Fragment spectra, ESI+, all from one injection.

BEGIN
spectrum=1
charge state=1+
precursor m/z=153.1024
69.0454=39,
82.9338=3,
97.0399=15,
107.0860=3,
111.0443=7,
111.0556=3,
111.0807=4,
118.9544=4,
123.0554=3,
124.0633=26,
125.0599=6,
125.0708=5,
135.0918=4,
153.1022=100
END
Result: Ion formula C8H13N2O+; adduct and structure open. Confidence 0.99. Retention time: 138 s.
Fragment ions: m/z 153.1022 C8H13N2O+ (precursor); m/z 135.0918 C8H11N2+; m/z 125.0708 C6H9N2O+; m/z 124.0633 C6H8N2O+•; m/z 123.0554 C6H7N2O+; m/z 111.0807 C7H11O+; m/z 111.0556 C5H7N2O+; m/z 97.0399 C4H5N2O+; m/z 69.0454 C3H5N2+

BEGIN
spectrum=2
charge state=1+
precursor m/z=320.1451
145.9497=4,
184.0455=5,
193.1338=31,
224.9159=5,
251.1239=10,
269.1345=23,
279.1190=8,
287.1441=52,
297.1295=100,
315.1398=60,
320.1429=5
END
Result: Unknown. Retention time: 139 s.

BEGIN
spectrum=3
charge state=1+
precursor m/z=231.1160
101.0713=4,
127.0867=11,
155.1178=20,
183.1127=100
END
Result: Ion formula C10H19N2O2S+; adduct and structure open. Likely class: Carboximidic acids and derivatives. Confidence 1.00. Retention time: 140 s.
Fragment ions: m/z 183.1127 C9H15N2O2+; m/z 155.1178 C8H15N2O+; m/z 127.0867 C6H11N2O+; m/z 101.0713 C4H9N2O+

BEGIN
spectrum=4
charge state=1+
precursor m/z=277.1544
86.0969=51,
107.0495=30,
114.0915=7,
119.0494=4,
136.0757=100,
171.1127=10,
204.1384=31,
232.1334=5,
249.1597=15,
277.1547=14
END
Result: Putatively Cyclo(Tyr-Leu) (C15H20N2O3, [M+H]+): CC(C)CC1NC(=O)C(Cc2ccc(O)cc2)NC1=O No standard was run, so an isomer is possible. Retention time: 141 s.
Fragment ions: m/z 277.1547 C15H21N2O3+ (precursor); m/z 249.1597 C14H21N2O2+; m/z 232.1334 C14H18NO2+; m/z 204.1384 C13H18NO+; m/z 171.1127 C8H15N2O2+; m/z 136.0757 C8H10NO+; m/z 119.0494 C8H7O+; m/z 114.0915 C6H12NO+; m/z 107.0495 C7H7O+; m/z 86.0969 C5H12N+

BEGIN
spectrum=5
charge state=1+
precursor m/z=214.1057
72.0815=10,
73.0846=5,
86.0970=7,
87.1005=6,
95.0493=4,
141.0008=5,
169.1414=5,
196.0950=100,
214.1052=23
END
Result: Unassigned. Retention time: 145 s.

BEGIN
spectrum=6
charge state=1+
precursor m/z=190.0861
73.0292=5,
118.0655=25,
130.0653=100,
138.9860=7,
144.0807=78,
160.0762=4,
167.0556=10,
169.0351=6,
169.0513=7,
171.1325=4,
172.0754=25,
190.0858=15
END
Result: Likely formula C11H11NO2 ([M+H]+, ion C11H12NO2+). Likely class: Indoles and derivatives. Confidence 0.90. Retention time: 145 s.
Structure candidates for C11H11NO2 [M+H]+, most likely first: 2-hydroxy-3-(1H-indol-3-yl)propanal, O=CC(O)Cc1c[nH]c2ccccc12 (0.13); 2-hydroxy-3-(1H-indol-2-yl)propanal, O=CC(O)Cc1cc2ccccc2[nH]1 (0.05); something else (0.82)
Fragment ions: m/z 190.0858 C11H12NO2+ (precursor); m/z 172.0754 C11H10NO+; m/z 160.0762 C10H10NO+; m/z 144.0807 C10H10N+; m/z 130.0653 C9H8N+; m/z 118.0655 C8H8N+; m/z 73.0292 C3H5O2+

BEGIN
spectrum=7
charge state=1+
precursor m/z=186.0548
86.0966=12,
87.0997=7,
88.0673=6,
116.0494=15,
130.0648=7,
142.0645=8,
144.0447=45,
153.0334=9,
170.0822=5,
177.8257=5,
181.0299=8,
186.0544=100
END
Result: Ion formula C11H8NO2+; adduct and structure open. Confidence 0.98. Retention time: 146 s.
Fragment ions: m/z 186.0544 C11H8NO2+ (precursor); m/z 144.0447 C9H6NO+; m/z 142.0645 C10H8N+; m/z 130.0648 C9H8N+; m/z 116.0494 C8H6N+

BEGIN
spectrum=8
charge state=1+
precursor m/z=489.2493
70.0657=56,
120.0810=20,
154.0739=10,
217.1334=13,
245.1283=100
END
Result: Ion formula C28H33N4O4+; adduct and structure open. Likely class: Carboxylic acids and derivatives. Confidence 1.00. Retention time: 148 s.
Fragment ions: m/z 245.1283 C14H17N2O2+; m/z 217.1334 C13H17N2O+; m/z 120.0810 C8H10N+; m/z 70.0657 C4H8N+

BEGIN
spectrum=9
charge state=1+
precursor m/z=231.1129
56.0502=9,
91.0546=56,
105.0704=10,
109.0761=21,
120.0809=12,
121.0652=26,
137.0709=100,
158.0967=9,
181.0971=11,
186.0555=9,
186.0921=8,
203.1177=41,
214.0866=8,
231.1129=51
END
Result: Ion formula C13H15N2O2+; adduct and structure open. Confidence 1.00. Retention time: 148 s.
Structure candidates for C13H14N2O2 [M+H]+, most likely first: 6-benzyl-4,7-diazaspiro[2.5]octane-5,8-dione, O=C1NC2(CC2)C(=O)NC1Cc1ccccc1 (0.11); 3-benzyl-6-ethylidenepiperazine-2,5-dione, CC=C1NC(=O)C(Cc2ccccc2)NC1=O (in silico) (0.08); Streptodiketopiperazine B, C=C1NC(=O)C(Cc2ccccc2)N(C)C1=O (0.03); something else (0.78)
Fragment ions: m/z 231.1129 C13H15N2O2+ (precursor); m/z 214.0866 C13H12NO2+; m/z 203.1177 C12H15N2O+; m/z 186.0921 C12H12NO+; m/z 186.0555 C11H8NO2+; m/z 181.0971 C9H13N2O2+; m/z 158.0967 C11H12N+; m/z 137.0709 C7H9N2O+; m/z 121.0652 C8H9O+; m/z 120.0809 C8H10N+; m/z 109.0761 C6H9N2+; m/z 105.0704 C8H9+; m/z 91.0546 C7H7+; m/z 56.0502 C3H6N+

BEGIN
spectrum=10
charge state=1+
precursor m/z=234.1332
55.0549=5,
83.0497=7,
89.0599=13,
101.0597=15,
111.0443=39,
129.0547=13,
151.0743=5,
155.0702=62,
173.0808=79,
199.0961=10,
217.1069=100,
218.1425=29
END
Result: Ion formula C10H20NO5+; adduct and structure open. Confidence 1.00. Retention time: 149 s.
Fragment ions: m/z 217.1069 C10H17O5+; m/z 199.0961 C10H15O4+; m/z 173.0808 C8H13O4+; m/z 155.0702 C8H11O3+; m/z 129.0547 C6H9O3+; m/z 111.0443 C6H7O2+; m/z 101.0597 C5H9O2+; m/z 89.0599 C4H9O2+; m/z 83.0497 C5H7O+; m/z 55.0549 C4H7+

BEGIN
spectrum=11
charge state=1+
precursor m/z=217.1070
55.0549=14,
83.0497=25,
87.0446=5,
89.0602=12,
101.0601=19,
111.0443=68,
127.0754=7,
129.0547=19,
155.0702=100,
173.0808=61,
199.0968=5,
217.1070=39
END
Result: Ion formula C10H17O5+; adduct and structure open. Confidence 0.90. Retention time: 152 s.
Fragment ions: m/z 217.1070 C10H17O5+ (precursor); m/z 199.0968 C10H15O4+; m/z 173.0808 C8H13O4+; m/z 155.0702 C8H11O3+; m/z 129.0547 C6H9O3+; m/z 127.0754 C7H11O2+; m/z 111.0443 C6H7O2+; m/z 101.0601 C5H9O2+; m/z 89.0602 C4H9O2+; m/z 87.0446 C4H7O2+; m/z 83.0497 C5H7O+; m/z 55.0549 C4H7+

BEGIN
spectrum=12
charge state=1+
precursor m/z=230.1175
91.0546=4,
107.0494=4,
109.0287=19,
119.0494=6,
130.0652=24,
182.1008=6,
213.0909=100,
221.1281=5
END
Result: Likely formula C14H15NO2 ([M+H]+, ion C14H16NO2+). Confidence 0.96. Retention time: 154 s.
Structure candidates for C14H15NO2 [M+H]+, most likely first: Thyronamine, NCCc1ccc(Oc2ccc(O)cc2)cc1 (0.48); something else (0.52)
Fragment ions: m/z 213.0909 C14H13O2+; m/z 130.0652 C9H8N+; m/z 119.0494 C8H7O+; m/z 109.0287 C6H5O2+; m/z 107.0494 C7H7O+; m/z 91.0546 C7H7+

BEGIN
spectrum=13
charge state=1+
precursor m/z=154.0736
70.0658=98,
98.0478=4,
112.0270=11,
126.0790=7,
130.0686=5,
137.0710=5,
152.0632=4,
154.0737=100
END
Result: Unknown. Retention time: 155 s.

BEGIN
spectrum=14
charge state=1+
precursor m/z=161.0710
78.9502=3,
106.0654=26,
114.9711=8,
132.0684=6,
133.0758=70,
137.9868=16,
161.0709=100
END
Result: Likely formula C9H8N2O ([M+H]+, ion C9H9N2O+). Confidence 0.97. Retention time: 161 s.
Structure candidates for C9H8N2O [M+H]+, most likely first: N-(1H-indol-3-yl)formamide, O=CNc1c[nH]c2ccccc12 (0.20); 4-(1,3-oxazol-5-yl)aniline, Nc1ccc(-c2cnco2)cc1 (0.04); something else (0.76)
Fragment ions: m/z 161.0709 C9H9N2O+ (precursor); m/z 133.0758 C8H9N2+; m/z 106.0654 C7H8N+

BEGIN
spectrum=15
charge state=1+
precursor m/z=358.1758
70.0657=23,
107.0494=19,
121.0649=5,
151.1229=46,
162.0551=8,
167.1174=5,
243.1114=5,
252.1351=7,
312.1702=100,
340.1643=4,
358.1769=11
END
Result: Ion formula C19H24N3O4+; adduct and structure open. Confidence 0.99. Retention time: 162 s.
Fragment ions: m/z 358.1769 C19H24N3O4+ (precursor); m/z 312.1702 C18H22N3O2+; m/z 252.1351 C12H18N3O3+; m/z 167.1174 C9H15N2O+; m/z 162.0551 C9H8NO2+; m/z 151.1229 C9H15N2+; m/z 121.0649 C8H9O+; m/z 107.0494 C7H7O+; m/z 70.0657 C4H8N+

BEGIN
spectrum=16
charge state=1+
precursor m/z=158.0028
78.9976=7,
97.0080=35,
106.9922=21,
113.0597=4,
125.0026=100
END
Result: No annotation. Retention time: 162 s.

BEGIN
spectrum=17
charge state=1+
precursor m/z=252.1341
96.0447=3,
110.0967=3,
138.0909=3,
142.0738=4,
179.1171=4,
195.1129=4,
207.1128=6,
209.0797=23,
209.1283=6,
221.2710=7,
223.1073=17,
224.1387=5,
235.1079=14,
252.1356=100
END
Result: Likely formula C12H17N3O3 ([M+H]+, ion C12H18N3O3+). Confidence 0.87. Retention time: 163 s.
Fragment ions: m/z 252.1356 C12H18N3O3+ (precursor); m/z 235.1079 C12H15N2O3+; m/z 224.1387 C11H18N3O2+; m/z 223.1073 C11H15N2O3+; m/z 209.1283 C11H17N2O2+; m/z 209.0797 C9H11N3O3+•; m/z 207.1128 C11H15N2O2+; m/z 195.1129 C10H15N2O2+; m/z 179.1171 C10H15N2O+; m/z 138.0909 C8H12NO+; m/z 110.0967 C7H12N+; m/z 96.0447 C5H6NO+

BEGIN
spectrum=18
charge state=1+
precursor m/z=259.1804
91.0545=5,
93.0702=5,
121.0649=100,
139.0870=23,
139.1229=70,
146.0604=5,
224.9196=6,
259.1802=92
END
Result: Ion formula C16H23N2O+; adduct and structure open. Confidence 0.98. Retention time: 163 s.
Fragment ions: m/z 259.1802 C16H23N2O+ (precursor); m/z 146.0604 C9H8NO+; m/z 139.1229 C8H15N2+; m/z 139.0870 C7H11N2O+; m/z 121.0649 C8H9O+; m/z 93.0702 C7H9+; m/z 91.0545 C7H7+

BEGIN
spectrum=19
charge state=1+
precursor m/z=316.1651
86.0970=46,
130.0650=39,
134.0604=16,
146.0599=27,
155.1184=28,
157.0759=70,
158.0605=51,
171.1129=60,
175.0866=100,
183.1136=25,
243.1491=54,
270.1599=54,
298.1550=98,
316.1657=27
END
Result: C17H21N3O3, [M+H]+, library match (level 2). SMILES C1(=O)NC(CC(C)C)C(=O)N2C1CC1(O)c3ccccc3NC21 No standard was run, so an isomer is possible. Belongs to Organoheterocyclic compounds / Indoles and derivatives. Retention time: 165 s.
Fragment ions: m/z 316.1657 C17H22N3O3+ (precursor); m/z 298.1550 C17H20N3O2+; m/z 270.1599 C16H20N3O+; m/z 243.1491 C15H19N2O+; m/z 183.1136 C9H15N2O2+; m/z 175.0866 C10H11N2O+; m/z 171.1129 C8H15N2O2+; m/z 158.0605 C10H8NO+; m/z 157.0759 C10H9N2+; m/z 155.1184 C8H15N2O+; m/z 146.0599 C9H8NO+; m/z 134.0604 C8H8NO+; m/z 130.0650 C9H8N+; m/z 86.0970 C5H12N+

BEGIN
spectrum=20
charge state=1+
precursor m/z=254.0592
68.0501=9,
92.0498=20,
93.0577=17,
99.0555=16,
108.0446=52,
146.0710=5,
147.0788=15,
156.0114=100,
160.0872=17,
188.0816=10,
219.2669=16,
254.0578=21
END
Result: Likely formula C10H11N3O3S ([M+H]+, ion C10H12N3O3S+). Likely class: Benzene and substituted derivatives. Confidence 0.99. Retention time: 167 s.
Fragment ions: m/z 254.0578 C10H12N3O3S+ (precursor); m/z 188.0816 C10H10N3O+; m/z 160.0872 C9H10N3+; m/z 156.0114 C6H6NO2S+; m/z 147.0788 C8H9N3+•; m/z 146.0710 C8H8N3+; m/z 108.0446 C6H6NO+; m/z 99.0555 C4H7N2O+; m/z 93.0577 C6H7N+•; m/z 92.0498 C6H6N+; m/z 68.0501 C4H6N+

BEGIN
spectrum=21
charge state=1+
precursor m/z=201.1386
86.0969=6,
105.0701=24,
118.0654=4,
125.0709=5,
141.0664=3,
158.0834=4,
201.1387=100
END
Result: Ion formula C13H17N2+; adduct and structure open. Confidence 0.97. Retention time: 168 s.
Fragment ions: m/z 201.1387 C13H17N2+ (precursor); m/z 158.0834 C10H10N2+•; m/z 118.0654 C8H8N+; m/z 105.0701 C8H9+; m/z 86.0969 C5H12N+

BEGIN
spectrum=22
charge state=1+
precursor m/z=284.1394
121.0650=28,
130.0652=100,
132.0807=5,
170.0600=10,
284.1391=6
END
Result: Likely formula C16H17N3O2 ([M+H]+, ion C16H18N3O2+). Confidence 0.94. Retention time: 169 s.
Structure candidates for C16H17N3O2 [M+H]+, most likely first: cyclo(L-Trp-L-Pro), O=C1NC(Cc2c[nH]c3ccccc23)C(=O)N2CCCC12 (0.33); something else (0.67)
Fragment ions: m/z 284.1391 C16H18N3O2+ (precursor); m/z 170.0600 C11H8NO+; m/z 132.0807 C9H10N+; m/z 130.0652 C9H8N+; m/z 121.0650 C8H9O+

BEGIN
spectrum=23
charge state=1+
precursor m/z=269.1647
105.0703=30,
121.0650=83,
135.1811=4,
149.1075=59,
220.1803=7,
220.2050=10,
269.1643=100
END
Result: Ion formula C17H21N2O+; adduct and structure open. Confidence 0.99. Retention time: 170 s.
Fragment ions: m/z 269.1643 C17H21N2O+ (precursor); m/z 149.1075 C9H13N2+; m/z 121.0650 C8H9O+; m/z 105.0703 C8H9+

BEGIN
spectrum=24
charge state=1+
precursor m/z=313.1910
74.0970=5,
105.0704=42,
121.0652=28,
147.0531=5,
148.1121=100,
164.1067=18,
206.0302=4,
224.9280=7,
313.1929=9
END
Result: Ion formula C19H25N2O2+; adduct and structure open. Likely class: Carboxylic acids and derivatives. Confidence 0.99. Retention time: 171 s.
Fragment ions: m/z 313.1929 C19H25N2O2+ (precursor); m/z 164.1067 C10H14NO+; m/z 148.1121 C10H14N+; m/z 121.0652 C8H9O+; m/z 105.0704 C8H9+; m/z 74.0970 C4H12N+

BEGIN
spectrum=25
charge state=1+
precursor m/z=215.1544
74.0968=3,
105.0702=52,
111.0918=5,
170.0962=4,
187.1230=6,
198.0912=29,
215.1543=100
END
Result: Ion formula C14H19N2+; adduct and structure open. Confidence 0.97. Retention time: 172 s.
Fragment ions: m/z 215.1543 C14H19N2+ (precursor); m/z 187.1230 C12H15N2+; m/z 170.0962 C12H12N+; m/z 111.0918 C6H11N2+; m/z 105.0702 C8H9+; m/z 74.0968 C4H12N+

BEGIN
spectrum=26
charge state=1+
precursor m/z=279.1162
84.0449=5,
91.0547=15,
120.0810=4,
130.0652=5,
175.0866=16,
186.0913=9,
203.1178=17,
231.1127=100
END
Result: Likely formula C14H18N2O2S ([M+H]+, ion C14H19N2O2S+). Likely class: Carboxylic acids and derivatives. Confidence 1.00. Retention time: 175 s.
Structure candidates for C14H18N2O2S [M+H]+, most likely first: 3-benzyl-6-(2-methylsulfanylethyl)piperazine-2,5-dione, CSCCC1NC(=O)C(Cc2ccccc2)NC1=O (in silico) (0.21); something else (0.79)
Fragment ions: m/z 231.1127 C13H15N2O2+; m/z 203.1178 C12H15N2O+; m/z 186.0913 C12H12NO+; m/z 175.0866 C10H11N2O+; m/z 130.0652 C9H8N+; m/z 120.0810 C8H10N+; m/z 91.0547 C7H7+; m/z 84.0449 C4H6NO+

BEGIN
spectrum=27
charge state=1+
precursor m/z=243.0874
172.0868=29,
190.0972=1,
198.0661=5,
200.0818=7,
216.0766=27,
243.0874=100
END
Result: Putatively lumichrome (C12H10N4O2, [M+H]+): Cc1cc2nc3nc(O)nc(O)c3nc2cc1C No standard was run, so an isomer is possible. Compound class: Pteridines and derivatives. Retention time: 176 s.
Fragment ions: m/z 243.0874 C12H11N4O2+ (precursor); m/z 216.0766 C11H10N3O2+; m/z 200.0818 C11H10N3O+; m/z 198.0661 C11H8N3O+; m/z 172.0868 C10H10N3+

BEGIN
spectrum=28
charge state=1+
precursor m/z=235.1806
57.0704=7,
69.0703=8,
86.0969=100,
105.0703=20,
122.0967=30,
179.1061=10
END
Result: Likely formula C14H22N2O ([M+H]+, ion C14H23N2O+). Likely class: Carboxylic acids and derivatives. Confidence 0.99. Retention time: 176 s.
Fragment ions: m/z 122.0967 C8H12N+; m/z 105.0703 C8H9+; m/z 86.0969 C5H12N+; m/z 69.0703 C5H9+; m/z 57.0704 C4H9+

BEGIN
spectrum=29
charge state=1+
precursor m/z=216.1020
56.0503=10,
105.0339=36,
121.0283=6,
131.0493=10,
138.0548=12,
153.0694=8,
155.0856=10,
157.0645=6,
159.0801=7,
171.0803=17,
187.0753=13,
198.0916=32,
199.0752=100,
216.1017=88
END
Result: Likely formula C13H13NO2 ([M+H]+, ion C13H14NO2+). Confidence 0.80. Retention time: 179 s.
Fragment ions: m/z 216.1017 C13H14NO2+ (precursor); m/z 199.0752 C13H11O2+; m/z 198.0916 C13H12NO+; m/z 187.0753 C12H11O2+; m/z 171.0803 C12H11O+; m/z 159.0801 C11H11O+; m/z 157.0645 C11H9O+; m/z 155.0856 C12H11+; m/z 153.0694 C12H9+; m/z 138.0548 C7H8NO2+; m/z 131.0493 C9H7O+; m/z 121.0283 C7H5O2+; m/z 105.0339 C7H5O+; m/z 56.0503 C3H6N+

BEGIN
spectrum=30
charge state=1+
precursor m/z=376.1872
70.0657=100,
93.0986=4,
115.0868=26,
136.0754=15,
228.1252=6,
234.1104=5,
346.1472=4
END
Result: Likely formula C19H25N3O5 ([M+H]+, ion C19H26N3O5+). Likely class: Carboxylic acids and derivatives. Confidence 0.97. Retention time: 179 s.
Structure candidates for C19H25N3O5 [M+H]+, most likely first: CC(C)C(=O)C(=O)NC(Cc1ccc(O)cc1)C(=O)N1CCCC1C(N)=O (in silico) (0.14); something else (0.86)
Fragment ions: m/z 136.0754 C8H10NO+; m/z 115.0868 C5H11N2O+; m/z 70.0657 C4H8N+

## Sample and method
Organism or sample type: Escherichia coli
Instrument: Q Exactive HF
Preparation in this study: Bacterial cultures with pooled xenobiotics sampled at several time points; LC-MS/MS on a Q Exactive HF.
Time: time point 8
Treatment: control (no xenobiotics)
Method: Q Exactive HF
Title: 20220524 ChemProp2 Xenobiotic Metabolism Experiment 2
